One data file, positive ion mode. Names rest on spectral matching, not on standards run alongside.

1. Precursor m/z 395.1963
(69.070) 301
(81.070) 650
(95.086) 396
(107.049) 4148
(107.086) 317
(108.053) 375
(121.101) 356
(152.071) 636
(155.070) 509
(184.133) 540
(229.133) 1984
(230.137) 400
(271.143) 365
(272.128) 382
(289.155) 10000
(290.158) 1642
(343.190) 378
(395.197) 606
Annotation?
Likely formula C23H26N2O4 ([M+H]+, ion C23H27N2O4+). Elutes at 248 s.
Peaks: 395.197 = precursor; 289.155 = C16H21N2O3+ loss of C7H6O; 229.133 = C14H17N2O+ loss of C9H10O3; 184.133 = C10H18NO2+; 155.070 = C8H11O3+; 152.071 = C8H10NO2+; 107.049 = C7H7O+; 81.070 = C6H9+

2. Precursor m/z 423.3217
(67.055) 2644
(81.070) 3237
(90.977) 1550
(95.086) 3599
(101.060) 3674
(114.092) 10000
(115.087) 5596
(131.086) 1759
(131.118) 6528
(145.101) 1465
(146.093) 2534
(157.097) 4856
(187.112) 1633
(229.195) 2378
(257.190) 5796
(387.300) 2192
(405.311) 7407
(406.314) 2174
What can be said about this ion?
Likely formula C24H42N2O4 ([M+H]+, ion C24H43N2O4+). Elutes at 252 s.
Peaks: 405.311 = C24H41N2O3+ loss of H2O; 387.300 = C24H39N2O2+ loss of 2 H2O; 229.195 = C17H25+ loss of C7H18N2O4; 187.112 = C13H15O+; 157.097 = C7H13N2O2+; 145.101 = C11H13+; 131.118 = C6H15N2O+; 131.086 = C10H11+; 115.087 = C5H11N2O+; 114.092 = C6H12NO+; 101.060 = C5H9O2+; 95.086 = C7H11+; 81.070 = C6H9+; 67.055 = C5H7+

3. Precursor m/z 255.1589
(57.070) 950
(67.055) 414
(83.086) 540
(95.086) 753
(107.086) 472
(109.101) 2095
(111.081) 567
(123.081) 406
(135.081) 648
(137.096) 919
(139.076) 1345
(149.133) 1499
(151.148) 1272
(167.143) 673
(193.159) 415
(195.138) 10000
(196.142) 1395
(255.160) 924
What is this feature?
Composition C14H23O4+; not identified further. Elutes at 253 s.
Peaks: 255.160 = precursor; 195.138 = C12H19O2+ loss of C2H4O2; 193.159 = C13H21O+ loss of CH2O3; 167.143 = C11H19O+ loss of C3H4O3; 151.148 = C11H19+ loss of C3H4O4; 149.133 = C11H17+ loss of C3H6O4; 139.076 = C8H11O2+ loss of C6H12O2; 137.096 = C9H13O+ loss of C5H10O3; 135.081 = C9H11O+ loss of C5H12O3; 123.081 = C8H11O+ loss of C6H12O3; 111.081 = C7H11O+ loss of C7H12O3; 109.101 = C8H13+ loss of C6H10O4; 107.086 = C8H11+ loss of C6H12O4; 95.086 = C7H11+ loss of C7H12O4; 83.086 = C6H11+ loss of C8H12O4; 67.055 = C5H7+ loss of C9H16O4; 57.070 = C4H9+ loss of C10H14O4

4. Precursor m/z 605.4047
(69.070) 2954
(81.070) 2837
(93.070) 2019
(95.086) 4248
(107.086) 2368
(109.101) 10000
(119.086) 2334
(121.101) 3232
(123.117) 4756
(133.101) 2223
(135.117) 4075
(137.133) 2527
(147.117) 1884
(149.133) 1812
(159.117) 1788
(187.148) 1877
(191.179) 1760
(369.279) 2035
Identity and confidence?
Likely formula C35H56O8 ([M+H]+, ion C35H57O8+). Elutes at 255 s.
Peaks: 369.279 = C25H37O2+; 191.179 = C14H23+; 187.148 = C14H19+; 159.117 = C12H15+; 149.133 = C11H17+; 147.117 = C11H15+; 137.133 = C10H17+; 135.117 = C10H15+; 133.101 = C10H13+; 123.117 = C9H15+; 121.101 = C9H13+; 119.086 = C9H11+; 109.101 = C8H13+; 107.086 = C8H11+; 95.086 = C7H11+; 93.070 = C7H9+; 81.070 = C6H9+; 69.070 = C5H9+

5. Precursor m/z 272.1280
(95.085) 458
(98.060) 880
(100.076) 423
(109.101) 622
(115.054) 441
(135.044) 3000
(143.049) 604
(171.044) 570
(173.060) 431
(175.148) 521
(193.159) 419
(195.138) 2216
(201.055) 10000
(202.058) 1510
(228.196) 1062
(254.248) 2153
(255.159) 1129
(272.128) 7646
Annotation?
Composition C16H18NO3+; not identified further. Class: Benzodioxoles. Elutes at 256 s.
Peaks: 272.128 = precursor; 201.055 = C12H9O3+ loss of C4H9N; 173.060 = C11H9O2+ loss of C5H9NO; 171.044 = C11H7O2+ loss of C5H11NO; 143.049 = C10H7O+ loss of C6H11NO2; 135.044 = C8H7O2+ loss of C8H11NO; 115.054 = C9H7+ loss of C7H11NO3; 109.101 = C8H13+ loss of C8H5NO3; 100.076 = C5H10NO+ loss of C11H8O2; 98.060 = C5H8NO+ loss of C11H10O2; 95.085 = C7H11+ loss of C9H7NO3

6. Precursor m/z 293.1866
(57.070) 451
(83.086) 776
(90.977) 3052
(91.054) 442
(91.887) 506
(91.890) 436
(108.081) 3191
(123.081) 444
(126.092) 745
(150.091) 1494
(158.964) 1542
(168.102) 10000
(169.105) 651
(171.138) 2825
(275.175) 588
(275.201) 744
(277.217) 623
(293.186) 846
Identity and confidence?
Composition C16H25N2O3+; not identified further. Elutes at 257 s.
Peaks: 293.186 = precursor; 275.175 = C16H23N2O2+ loss of H2O; 171.138 = C10H19O2+ loss of C6H6N2O; 168.102 = C9H14NO2+ loss of C7H11NO; 150.091 = C9H12NO+ loss of C7H13NO2; 126.092 = C7H12NO+ loss of C9H13NO2; 123.081 = C8H11O+ loss of C8H14N2O2; 108.081 = C7H10N+ loss of C9H15NO3; 91.054 = C7H7+; 83.086 = C6H11+; 57.070 = C4H9+

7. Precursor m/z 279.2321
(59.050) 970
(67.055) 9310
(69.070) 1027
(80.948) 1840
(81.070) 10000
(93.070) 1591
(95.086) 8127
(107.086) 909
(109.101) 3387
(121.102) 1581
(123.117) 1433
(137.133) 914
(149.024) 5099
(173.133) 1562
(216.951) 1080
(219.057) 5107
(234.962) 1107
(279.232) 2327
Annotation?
Composition C18H31O2+; not identified further. Elutes at 258 s.
Peaks: 279.232 = precursor; 137.133 = C10H17+ loss of C8H14O2; 123.117 = C9H15+ loss of C9H16O2; 121.102 = C9H13+ loss of C9H18O2; 109.101 = C8H13+ loss of C10H18O2; 107.086 = C8H11+ loss of C10H20O2; 95.086 = C7H11+ loss of C11H20O2; 93.070 = C7H9+ loss of C11H22O2; 81.070 = C6H9+ loss of C12H22O2; 69.070 = C5H9+; 67.055 = C5H7+; 59.050 = C3H7O+

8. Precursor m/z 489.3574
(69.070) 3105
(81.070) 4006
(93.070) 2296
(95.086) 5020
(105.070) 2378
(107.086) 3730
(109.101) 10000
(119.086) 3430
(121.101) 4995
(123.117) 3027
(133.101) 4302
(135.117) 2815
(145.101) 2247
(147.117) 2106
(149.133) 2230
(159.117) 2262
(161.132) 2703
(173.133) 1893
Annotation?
Composition C30H49O5+; not identified further. Elutes at 259 s.
Peaks: 173.133 = C13H17+; 161.132 = C12H17+; 159.117 = C12H15+; 149.133 = C11H17+; 147.117 = C11H15+; 145.101 = C11H13+; 135.117 = C10H15+; 133.101 = C10H13+; 123.117 = C9H15+; 121.101 = C9H13+; 119.086 = C9H11+; 109.101 = C8H13+; 107.086 = C8H11+; 105.070 = C8H9+; 95.086 = C7H11+; 93.070 = C7H9+; 81.070 = C6H9+; 69.070 = C5H9+

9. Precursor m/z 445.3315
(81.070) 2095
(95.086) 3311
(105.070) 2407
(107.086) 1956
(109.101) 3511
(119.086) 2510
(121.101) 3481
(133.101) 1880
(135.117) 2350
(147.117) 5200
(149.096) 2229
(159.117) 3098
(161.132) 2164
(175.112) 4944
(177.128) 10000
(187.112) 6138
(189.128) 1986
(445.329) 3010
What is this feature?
Likely formula C28H44O4 ([M+H]+, ion C28H45O4+). Elutes at 263 s.
Peaks: 445.329 = precursor; 189.128 = C13H17O+; 187.112 = C13H15O+; 177.128 = C12H17O+; 175.112 = C12H15O+; 161.132 = C12H17+; 159.117 = C12H15+; 149.096 = C10H13O+; 147.117 = C11H15+; 135.117 = C10H15+; 133.101 = C10H13+; 121.101 = C9H13+; 119.086 = C9H11+; 109.101 = C8H13+; 107.086 = C8H11+; 105.070 = C8H9+; 95.086 = C7H11+; 81.070 = C6H9+

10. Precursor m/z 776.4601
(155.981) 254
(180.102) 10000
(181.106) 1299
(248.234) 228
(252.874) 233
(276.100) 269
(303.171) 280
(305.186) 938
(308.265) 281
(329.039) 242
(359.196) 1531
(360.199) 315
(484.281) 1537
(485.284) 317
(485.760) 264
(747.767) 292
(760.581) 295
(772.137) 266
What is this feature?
Not annotated. Elutes at 264 s.

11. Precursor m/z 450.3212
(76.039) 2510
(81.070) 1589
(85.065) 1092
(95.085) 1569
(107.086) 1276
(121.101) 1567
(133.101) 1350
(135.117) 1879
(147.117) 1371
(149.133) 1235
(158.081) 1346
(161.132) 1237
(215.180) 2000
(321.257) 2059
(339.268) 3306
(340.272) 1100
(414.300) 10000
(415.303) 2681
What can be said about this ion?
Tentative: Glycoursodeoxycholic acid (C26H43NO5, [M+H]+), CC(CCC(=O)NCC(=O)O)C1CCC2C3C(O)CC4CC(O)CCC4(C)C3CCC12C, or a close isomer. Could also be glycodeoxycholic acid (CC(CCC(=O)NCC(=O)O)C1CCC2C3CCC4CC(O)CCC4(C)C3CC(O)C12C). (Lipids and lipid-like molecules > Steroids and steroid derivatives). Elutes at 265 s.
Peaks: 414.300 = C26H40NO3+ loss of 2 H2O; 339.268 = C24H35O+ loss of C2H9NO4; 321.257 = C24H33+ loss of C2H11NO5; 215.180 = C16H23+; 161.132 = C12H17+; 158.081 = C7H12NO3+; 149.133 = C11H17+; 147.117 = C11H15+; 135.117 = C10H15+; 133.101 = C10H13+; 121.101 = C9H13+; 107.086 = C8H11+; 95.085 = C7H11+; 85.065 = C5H9O+; 81.070 = C6H9+; 76.039 = C2H6NO2+

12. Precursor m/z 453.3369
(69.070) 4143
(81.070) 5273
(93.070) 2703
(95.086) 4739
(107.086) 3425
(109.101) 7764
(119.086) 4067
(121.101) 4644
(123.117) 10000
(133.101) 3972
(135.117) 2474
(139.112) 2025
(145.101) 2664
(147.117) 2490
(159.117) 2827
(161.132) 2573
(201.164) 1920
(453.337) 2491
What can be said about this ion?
Composition C30H45O3+; not identified further. Class: Prenol lipids. Elutes at 271 s.
Peaks: 453.337 = precursor; 201.164 = C15H21+; 161.132 = C12H17+; 159.117 = C12H15+; 147.117 = C11H15+; 145.101 = C11H13+; 139.112 = C9H15O+; 135.117 = C10H15+; 133.101 = C10H13+; 123.117 = C9H15+; 121.101 = C9H13+; 119.086 = C9H11+; 109.101 = C8H13+; 107.086 = C8H11+; 95.086 = C7H11+; 93.070 = C7H9+; 81.070 = C6H9+; 69.070 = C5H9+

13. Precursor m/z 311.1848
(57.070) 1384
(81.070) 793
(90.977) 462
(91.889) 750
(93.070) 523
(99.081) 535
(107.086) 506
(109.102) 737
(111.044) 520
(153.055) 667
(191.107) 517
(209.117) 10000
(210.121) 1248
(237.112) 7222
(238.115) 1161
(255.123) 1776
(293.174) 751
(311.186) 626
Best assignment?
Best ion formula, uncertain: C17H27O5+. Elutes at 272 s.
Peaks: 311.186 = precursor; 293.174 = C17H25O4+ loss of H2O; 255.123 = C13H19O5+ loss of C4H8; 237.112 = C13H17O4+ loss of C4H10O; 209.117 = C12H17O3+ loss of C5H10O2; 191.107 = C12H15O2+ loss of C5H12O3; 153.055 = C8H9O3+ loss of C9H18O2; 111.044 = C6H7O2+; 109.102 = C8H13+; 107.086 = C8H11+; 99.081 = C6H11O+; 93.070 = C7H9+; 81.070 = C6H9+; 57.070 = C4H9+

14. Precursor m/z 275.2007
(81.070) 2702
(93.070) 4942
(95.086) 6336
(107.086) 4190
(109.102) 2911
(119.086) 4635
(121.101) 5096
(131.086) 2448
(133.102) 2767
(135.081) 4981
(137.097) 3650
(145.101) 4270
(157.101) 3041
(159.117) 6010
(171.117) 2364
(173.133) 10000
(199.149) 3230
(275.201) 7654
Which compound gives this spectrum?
Composition C18H27O2+; not identified further. Elutes at 274 s.
Peaks: 275.201 = precursor; 199.149 = C15H19+ loss of C3H8O2; 173.133 = C13H17+ loss of C5H10O2; 171.117 = C13H15+ loss of C5H12O2; 159.117 = C12H15+ loss of C6H12O2; 157.101 = C12H13+ loss of C6H14O2; 145.101 = C11H13+ loss of C7H14O2; 137.097 = C9H13O+ loss of C9H14O; 135.081 = C9H11O+ loss of C9H16O; 133.102 = C10H13+ loss of C8H14O2; 131.086 = C10H11+ loss of C8H16O2; 121.101 = C9H13+ loss of C9H14O2; 119.086 = C9H11+ loss of C9H16O2; 109.102 = C8H13+ loss of C10H14O2; 107.086 = C8H11+ loss of C10H16O2; 95.086 = C7H11+ loss of C11H16O2; 93.070 = C7H9+ loss of C11H18O2; 81.070 = C6H9+ loss of C12H18O2

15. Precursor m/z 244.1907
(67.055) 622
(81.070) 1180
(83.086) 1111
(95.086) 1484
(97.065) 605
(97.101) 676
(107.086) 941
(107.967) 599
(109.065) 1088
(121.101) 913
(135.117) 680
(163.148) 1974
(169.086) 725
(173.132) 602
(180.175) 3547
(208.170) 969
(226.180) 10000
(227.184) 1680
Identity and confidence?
Likely formula C13H25NO3 ([M+H]+, ion C13H26NO3+). Class: Fatty Acyls. Elutes at 274 s.
Peaks: 226.180 = C13H24NO2+ loss of H2O; 208.170 = C13H22NO+ loss of 2 H2O; 180.175 = C12H22N+ loss of CH2O2 + H2O; 173.132 = C13H17+ loss of H9NO3; 163.148 = C12H19+ loss of CH7NO3; 135.117 = C10H15+ loss of C3H11NO3; 121.101 = C9H13+ loss of C4H13NO3; 109.065 = C7H9O+ loss of C6H17NO2; 107.086 = C8H11+ loss of C5H15NO3; 97.101 = C7H13+ loss of C6H13NO3; 97.065 = C6H9O+ loss of C7H17NO2; 95.086 = C7H11+ loss of C6H15NO3; 83.086 = C6H11+ loss of C7H15NO3; 81.070 = C6H9+ loss of C7H17NO3; 67.055 = C5H7+ loss of C8H19NO3
Ranked candidates for C13H25NO3 [M+H]+: 13-amino-13-oxotridecanoic acid, NC(=O)CCCCCCCCCCCC(=O)O (in silico) (21%); not listed (79%)

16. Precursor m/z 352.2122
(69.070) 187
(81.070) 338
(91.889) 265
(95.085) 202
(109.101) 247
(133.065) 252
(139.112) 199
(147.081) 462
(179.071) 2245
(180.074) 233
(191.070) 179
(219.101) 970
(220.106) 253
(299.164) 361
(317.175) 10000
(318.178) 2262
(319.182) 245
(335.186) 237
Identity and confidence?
Likely formula C19H26O5 ([M+NH4]+, ion C19H30NO5+). Elutes at 276 s.
Peaks: 317.175 = C19H25O4+ loss of H2O + NH3; 219.101 = C13H15O3+ loss of C6H15NO2; 179.071 = C10H11O3+ loss of C9H19NO2; 147.081 = C10H11O+

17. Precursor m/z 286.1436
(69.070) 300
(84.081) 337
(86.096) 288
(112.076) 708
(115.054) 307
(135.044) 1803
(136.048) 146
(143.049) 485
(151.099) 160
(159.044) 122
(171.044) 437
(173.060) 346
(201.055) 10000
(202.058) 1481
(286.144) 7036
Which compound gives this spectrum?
Level 2: Piperine | C17H19NO3 | [M+H]+ | O=C(C=CC=Cc1ccc2c(c1)OCO2)N1CCCCC1. Elutes at 277 s.
Peaks: 286.144 = precursor; 201.055 = C12H9O3+ loss of C5H11N; 173.060 = C11H9O2+ loss of C6H11NO; 171.044 = C11H7O2+ loss of C6H13NO; 159.044 = C10H7O2+ loss of C7H13NO; 143.049 = C10H7O+ loss of C7H13NO2; 135.044 = C8H7O2+ loss of C9H13NO; 115.054 = C9H7+ loss of C8H13NO3; 112.076 = C6H10NO+ loss of C11H10O2; 86.096 = C5H12N+; 84.081 = C5H10N+ tetrahydropyridinium (piperidine type); 69.070 = C5H9+

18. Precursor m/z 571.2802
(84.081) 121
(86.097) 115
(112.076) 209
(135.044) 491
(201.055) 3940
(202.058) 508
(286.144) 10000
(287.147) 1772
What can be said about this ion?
Composition C34H39N2O6+; not identified further. Elutes at 277 s.
Peaks: 286.144 = C17H20NO3+; 201.055 = C12H9O3+; 135.044 = C8H7O2+

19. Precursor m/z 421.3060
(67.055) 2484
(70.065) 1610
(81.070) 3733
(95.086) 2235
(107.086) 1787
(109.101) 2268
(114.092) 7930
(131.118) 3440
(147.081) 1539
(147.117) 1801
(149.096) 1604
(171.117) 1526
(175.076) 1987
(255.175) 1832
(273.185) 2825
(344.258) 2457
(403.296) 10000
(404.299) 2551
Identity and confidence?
Likely formula C24H40N2O4 ([M+H]+, ion C24H41N2O4+). Elutes at 277 s.
Peaks: 403.296 = C24H39N2O3+ loss of H2O; 344.258 = C22H34NO2+ loss of C2H7NO2; 273.185 = C18H25O2+ loss of C6H16N2O2; 175.076 = C11H11O2+; 171.117 = C13H15+; 149.096 = C10H13O+; 147.117 = C11H15+; 147.081 = C10H11O+; 131.118 = C6H15N2O+; 114.092 = C6H12NO+; 109.101 = C8H13+; 107.086 = C8H11+; 95.086 = C7H11+; 81.070 = C6H9+; 70.065 = C4H8N+; 67.055 = C5H7+

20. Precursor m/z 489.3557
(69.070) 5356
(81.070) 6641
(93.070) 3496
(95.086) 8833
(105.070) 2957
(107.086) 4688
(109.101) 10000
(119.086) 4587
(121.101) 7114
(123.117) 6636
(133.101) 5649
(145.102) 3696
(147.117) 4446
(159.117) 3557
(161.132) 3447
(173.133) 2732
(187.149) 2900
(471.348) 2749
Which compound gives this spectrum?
Composition C30H49O5+; not identified further. Elutes at 280 s.
Peaks: 471.348 = C30H47O4+ loss of H2O; 187.149 = C14H19+; 173.133 = C13H17+; 161.132 = C12H17+; 159.117 = C12H15+; 147.117 = C11H15+; 145.102 = C11H13+; 133.101 = C10H13+; 123.117 = C9H15+; 121.101 = C9H13+; 119.086 = C9H11+; 109.101 = C8H13+; 107.086 = C8H11+; 105.070 = C8H9+; 95.086 = C7H11+; 93.070 = C7H9+; 81.070 = C6H9+; 69.070 = C5H9+

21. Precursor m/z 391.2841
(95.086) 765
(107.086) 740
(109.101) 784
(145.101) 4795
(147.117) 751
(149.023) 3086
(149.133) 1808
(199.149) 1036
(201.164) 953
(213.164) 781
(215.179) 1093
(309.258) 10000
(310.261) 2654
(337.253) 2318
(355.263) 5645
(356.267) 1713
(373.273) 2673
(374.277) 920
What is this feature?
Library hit: 12-Ketolithocholic acid; C24H38O4; [M+H]+; CC(CCC(=O)O)C1CCC2C3CCC4CC(O)CCC4(C)C3CC(=O)C12C. Elutes at 280 s.
Peaks: 373.273 = C24H37O3+ loss of H2O; 355.263 = C24H35O2+ loss of 2 H2O; 337.253 = C24H33O+ loss of 3 H2O; 309.258 = C23H33+ loss of CH6O4; 215.179 = C16H23+ loss of C8H16O4; 213.164 = C16H21+ loss of C8H18O4; 201.164 = C15H21+ loss of C9H18O4; 199.149 = C15H19+ loss of C9H20O4; 149.133 = C11H17+; 147.117 = C11H15+; 145.101 = C11H13+; 109.101 = C8H13+; 107.086 = C8H11+; 95.086 = C7H11+

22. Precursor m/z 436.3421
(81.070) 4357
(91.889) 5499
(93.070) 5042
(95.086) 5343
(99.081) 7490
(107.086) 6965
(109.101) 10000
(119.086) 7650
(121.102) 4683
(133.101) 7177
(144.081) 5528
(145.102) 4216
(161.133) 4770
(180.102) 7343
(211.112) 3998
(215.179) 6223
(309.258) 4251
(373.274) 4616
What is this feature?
Composition C26H46NO4+; not identified further. Elutes at 281 s.
Peaks: 373.274 = C24H37O3+ loss of C2H9NO; 309.258 = C23H33+ loss of C3H13NO4; 215.179 = C16H23+; 211.112 = C15H15O+; 180.102 = C10H14NO2+; 161.133 = C12H17+; 145.102 = C11H13+; 133.101 = C10H13+; 121.102 = C9H13+; 119.086 = C9H11+; 109.101 = C8H13+; 107.086 = C8H11+; 99.081 = C6H11O+; 95.086 = C7H11+; 93.070 = C7H9+; 81.070 = C6H9+

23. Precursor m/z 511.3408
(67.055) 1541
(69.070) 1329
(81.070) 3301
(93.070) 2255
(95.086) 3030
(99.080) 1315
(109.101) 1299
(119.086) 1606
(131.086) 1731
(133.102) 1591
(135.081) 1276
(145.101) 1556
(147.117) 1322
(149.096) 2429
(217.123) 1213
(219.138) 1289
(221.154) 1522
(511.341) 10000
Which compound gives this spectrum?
Composition C30H48NaO5+; not identified further. Another ion of the same compound would help confirm this. Elutes at 281 s.
Peaks: 511.341 = precursor; 221.154 = C14H21O2+; 219.138 = C14H19O2+; 217.123 = C14H17O2+; 149.096 = C10H13O+; 147.117 = C11H15+; 145.101 = C11H13+; 135.081 = C9H11O+; 133.102 = C10H13+; 131.086 = C10H11+; 119.086 = C9H11+; 109.101 = C8H13+; 99.080 = C6H11O+; 95.086 = C7H11+; 93.070 = C7H9+; 81.070 = C6H9+; 69.070 = C5H9+; 67.055 = C5H7+

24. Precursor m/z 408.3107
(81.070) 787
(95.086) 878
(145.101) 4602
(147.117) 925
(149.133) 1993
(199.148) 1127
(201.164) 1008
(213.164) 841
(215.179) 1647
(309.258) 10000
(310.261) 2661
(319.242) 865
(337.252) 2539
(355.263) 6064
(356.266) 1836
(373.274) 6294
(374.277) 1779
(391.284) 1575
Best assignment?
Formula C24H38O4, ion [M+NH4]+. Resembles 12-Ketolithocholic acid (CC(CCC(=O)O)C1CCC2C3CCC4CC(O)CCC4(C)C3CC(=O)C12C) but not peak for peak; possibly an isomer. Elutes at 282 s.
Peaks: 391.284 = C24H39O4+ loss of NH3; 373.274 = C24H37O3+ loss of H2O + NH3; 355.263 = C24H35O2+ loss of 2 H2O + NH3; 337.252 = C24H33O+ loss of H9NO3; 309.258 = C23H33+ loss of CH9NO4; 215.179 = C16H23+ loss of C8H19NO4; 213.164 = C16H21+ loss of C8H21NO4; 201.164 = C15H21+; 199.148 = C15H19+; 149.133 = C11H17+; 147.117 = C11H15+; 145.101 = C11H13+; 95.086 = C7H11+; 81.070 = C6H9+

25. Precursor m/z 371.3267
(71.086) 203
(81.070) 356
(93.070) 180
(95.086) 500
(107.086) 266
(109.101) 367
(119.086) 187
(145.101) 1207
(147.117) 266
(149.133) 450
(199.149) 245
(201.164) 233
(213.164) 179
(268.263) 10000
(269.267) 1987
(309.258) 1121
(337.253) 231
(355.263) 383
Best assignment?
Formula C21H43N2O3, ion [M]+. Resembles Myristamidopropyl betaine (CCCCCCCCCCCCCC(=O)NCCC[N+](C)(C)CC(=O)O) but not peak for peak; possibly an isomer. The spectrum does not place double bonds or branches. Elutes at 282 s.
Peaks: 268.263 = C17H34NO+ loss of C4H9NO2; 109.101 = C8H13+; 95.086 = C7H11+; 81.070 = C6H9+; 71.086 = C5H11+

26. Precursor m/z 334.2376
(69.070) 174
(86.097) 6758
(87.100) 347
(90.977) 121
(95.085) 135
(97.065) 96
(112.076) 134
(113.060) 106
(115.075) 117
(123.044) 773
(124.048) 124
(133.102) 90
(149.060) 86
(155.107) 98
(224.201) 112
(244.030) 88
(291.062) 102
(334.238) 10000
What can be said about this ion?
Likely formula C20H31NO3 ([M+H]+, ion C20H32NO3+). Class: Piperidines. Elutes at 284 s.
Peaks: 334.238 = precursor; 123.044 = C7H7O2+; 86.097 = C5H12N+
Ranked candidates for C20H31NO3 [M+H]+: O=C(CCCCCCCCc1ccc(O)c(O)c1)N1CCCCC1 (in silico) (22%); not listed (78%)

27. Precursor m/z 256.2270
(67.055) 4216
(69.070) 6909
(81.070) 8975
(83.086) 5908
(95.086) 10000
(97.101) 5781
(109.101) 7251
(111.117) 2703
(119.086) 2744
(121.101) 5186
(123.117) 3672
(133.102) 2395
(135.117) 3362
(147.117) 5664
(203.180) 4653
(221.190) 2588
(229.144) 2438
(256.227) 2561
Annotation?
Composition C15H30NO2+; not identified further. Elutes at 285 s.
Peaks: 256.227 = precursor; 221.190 = C15H25O+ loss of H2O + NH3; 203.180 = C15H23+ loss of 2 H2O + NH3; 135.117 = C10H15+ loss of C5H15NO2; 133.102 = C10H13+ loss of C5H17NO2; 123.117 = C9H15+ loss of C6H15NO2; 121.101 = C9H13+ loss of C6H17NO2; 119.086 = C9H11+ loss of C6H19NO2; 111.117 = C8H15+ loss of C7H15NO2; 109.101 = C8H13+ loss of C7H17NO2; 97.101 = C7H13+ loss of C8H17NO2; 95.086 = C7H11+ loss of C8H19NO2; 83.086 = C6H11+ loss of C9H19NO2; 81.070 = C6H9+ loss of C9H21NO2; 69.070 = C5H9+ loss of C10H21NO2; 67.055 = C5H7+ loss of C10H23NO2

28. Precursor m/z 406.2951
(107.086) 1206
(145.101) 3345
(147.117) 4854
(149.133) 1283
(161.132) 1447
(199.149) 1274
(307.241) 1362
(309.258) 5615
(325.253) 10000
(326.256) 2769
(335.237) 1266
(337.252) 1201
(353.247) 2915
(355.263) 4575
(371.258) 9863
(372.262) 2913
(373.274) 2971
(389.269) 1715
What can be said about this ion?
Composition C24H40NO4+; not identified further. Elutes at 286 s.
Peaks: 389.269 = C24H37O4+ loss of NH3; 371.258 = C24H35O3+ loss of H2O + NH3; 353.247 = C24H33O2+ loss of 2 H2O + NH3; 335.237 = C24H31O+ loss of H9NO3; 325.253 = C23H33O+ loss of CH7NO3; 309.258 = C23H33+ loss of CH7NO4; 307.241 = C23H31+ loss of CH9NO4; 199.149 = C15H19+; 161.132 = C12H17+; 149.133 = C11H17+; 147.117 = C11H15+; 145.101 = C11H13+; 107.086 = C8H11+

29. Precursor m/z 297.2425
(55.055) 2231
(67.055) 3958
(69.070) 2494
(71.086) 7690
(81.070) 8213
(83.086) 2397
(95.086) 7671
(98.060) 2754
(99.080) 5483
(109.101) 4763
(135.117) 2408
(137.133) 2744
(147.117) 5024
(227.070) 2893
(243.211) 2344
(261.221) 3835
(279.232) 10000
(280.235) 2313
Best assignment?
Composition C18H33O3+; not identified further. Elutes at 286 s.
Peaks: 279.232 = C18H31O2+ loss of H2O; 261.221 = C18H29O+ loss of 2 H2O; 243.211 = C18H27+ loss of 3 H2O; 147.117 = C11H15+ loss of C7H18O3; 137.133 = C10H17+ loss of C8H16O3; 135.117 = C10H15+ loss of C8H18O3; 109.101 = C8H13+ loss of C10H20O3; 99.080 = C6H11O+ loss of C12H22O2; 95.086 = C7H11+; 83.086 = C6H11+; 81.070 = C6H9+; 71.086 = C5H11+; 69.070 = C5H9+; 67.055 = C5H7+; 55.055 = C4H7+
